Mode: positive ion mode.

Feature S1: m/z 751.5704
• 146.982 → 122 = C2H5NaO4P+;
• 568.506 → 999;
• 569.509 → 97;
• 692.498 → 377 = C38H72NNaO6P+ (loss of C3H9N);
• 693.504 → 40
What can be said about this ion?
C41H81N2NaO6P+; most likely C41H81N2O6P as [M+Na]+. No structure assigned. Class: Sphingolipids. (p = 0.95). It comes off at 1106 s.

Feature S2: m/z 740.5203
• 91.054 → 89 = C7H7+;
• 95.085 → 144 = C7H11+;
• 109.101 → 95 = C8H13+;
• 119.085 → 120 = C9H11+;
• 133.101 → 103 = C10H13+;
• 203.180 → 172 = C15H23+;
• 239.237 → 103 = C16H31O+;
• 313.274 → 999 = C19H37O3+;
• 330.279 → 104 = C22H36NO+;
• 599.503 → 960 = C39H67O4+
What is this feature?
Lipid: PE 36:4 (C41H74NO8P, [M+H]+). It comes off at 1142 s.

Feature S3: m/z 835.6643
• 146.982 → 124 = C2H5NaO4P+;
• 652.601 → 999;
• 653.604 → 306;
• 776.593 → 361 = C44H84NNaO6P+ (loss of C3H9N);
• 777.596 → 126
Which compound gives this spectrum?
C47H93N2NaO6P+; most likely C47H93N2O6P as [M+Na]+. No structure assigned. (p = 0.95). It comes off at 1396 s.

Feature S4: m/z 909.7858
• 101.089 → 64;
• 603.535 → 117 = C39H71O4+;
• 604.539 → 48;
• 605.551 → 224 = C39H73O4+;
• 606.554 → 88;
• 625.517 → 136 = C39H70NaO4+;
• 626.521 → 57;
• 627.532 → 236;
• 628.536 → 92;
• 909.788 → 999 = precursor
What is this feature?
C57H106NaO6+; most likely C57H106O6 as [M+Na]+. No structure assigned. Class: Glycerolipids. (p = 0.96). It comes off at 1712 s.

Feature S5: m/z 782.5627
• 146.982 → 999 = C2H5NaO4P+;
• 184.073 → 643;
• 467.254 → 62 = C23H41NaO6P+;
• 577.519 → 468;
• 578.522 → 122;
• 599.500 → 622;
• 600.504 → 157;
• 723.493 → 160 = C39H73NaO8P+ (loss of C3H9N);
• 724.497 → 41;
• 782.566 → 55 = precursor
Best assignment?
Lipid PC 34:1 (C42H82NO8P, [M+Na]+); chains and positions are not fixed. (p = 0.96). It comes off at 1221 s.

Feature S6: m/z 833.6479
• 146.982 → 155 = C2H5NaO4P+;
• 650.585 → 999;
• 651.589 → 415;
• 774.578 → 248 = C44H82NNaO6P+ (loss of C3H9N);
• 775.582 → 110
Identity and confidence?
C47H91N2NaO6P+; most likely C47H91N2O6P as [M+Na]+. No structure assigned. (p = 1.00). It comes off at 1319 s.

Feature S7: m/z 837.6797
• 146.982 → 140 = C2H5NaO4P+;
• 654.616 → 999;
• 655.619 → 366;
• 778.608 → 436 = C44H86NNaO6P+ (loss of C3H9N);
• 779.613 → 163
What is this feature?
C47H95N2NaO6P+; most likely C47H95N2O6P as [M+Na]+. No structure assigned. (p = 0.99). It comes off at 1443 s.

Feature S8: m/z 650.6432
• 116.894 → 56;
• 264.268 → 999 = C18H34N+;
• 282.279 → 234 = C18H36NO+;
• 300.288 → 71 = C18H38NO2+;
• 429.436 → 60;
• 429.696 → 52;
• 599.424 → 61;
• 650.643 → 123 = precursor
Identity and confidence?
[M+H]+ of Cer 18:1;O2/24:0, C42H83NO3 (rule-based lipid annotation). Double-bond positions are not determined. It comes off at 1509 s.

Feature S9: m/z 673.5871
• 135.117 → 66 = C10H15+;
• 147.117 → 104 = C11H15+;
• 149.132 → 53 = C11H17+;
• 161.132 → 101 = C12H17+;
• 175.148 → 49 = C13H19+;
• 305.245 → 999 = C18H34NaO2+;
• 306.248 → 131;
• 369.352 → 281 = C27H45+;
• 370.355 → 61;
• 673.589 → 618 = precursor
What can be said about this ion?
C45H78NaO2+; most likely C45H78O2 as [M+Na]+. No structure assigned. (p = 0.97). It comes off at 1745 s.

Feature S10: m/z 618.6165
• 250.253 → 274 = C17H32N+;
• 252.269 → 134 = C17H34N+;
• 264.268 → 999 = C18H34N+;
• 265.272 → 41;
• 268.263 → 47 = C17H34NO+;
• 282.279 → 203 = C18H36NO+
What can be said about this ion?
Lipid: Cer 18:1;O2/23:0 (C41H81NO3, [M+H-H2O]+). It comes off at 1488 s.

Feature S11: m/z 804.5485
• 146.982 → 495 = C2H5NaO4P+;
• 313.274 → 89 = C19H37O3+;
• 489.237 → 51 = C25H39NaO6P+;
• 599.503 → 155;
• 600.508 → 53;
• 621.485 → 999;
• 622.489 → 337;
• 745.478 → 162 = C41H71NaO8P+ (loss of C3H9N);
• 746.482 → 60;
• 804.551 → 43 = precursor
What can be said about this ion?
C44H80NNaO8P+; most likely C44H80NO8P as [M+Na]+. No structure assigned. (p = 0.94). It comes off at 1111 s.

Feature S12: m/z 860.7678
• 561.552 → 667;
• 563.495 → 999;
• 573.497 → 62;
• 575.505 → 344 = C37H67O4+;
• 577.526 → 45;
• 587.504 → 470 = C38H67O4+;
• 589.486 → 97;
• 601.498 → 921;
• 825.710 → 116;
• 843.738 → 736
Annotation?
[M+NH4]+ of TG 51:3, C54H98O6 (rule-based lipid annotation). Sum composition; the individual chains are not resolved. It comes off at 1641 s.

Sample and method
Organism: Homo sapiens
Extract: modified Folch chloroform/methanol
Method: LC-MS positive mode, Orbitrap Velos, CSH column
Material: plasma
Study: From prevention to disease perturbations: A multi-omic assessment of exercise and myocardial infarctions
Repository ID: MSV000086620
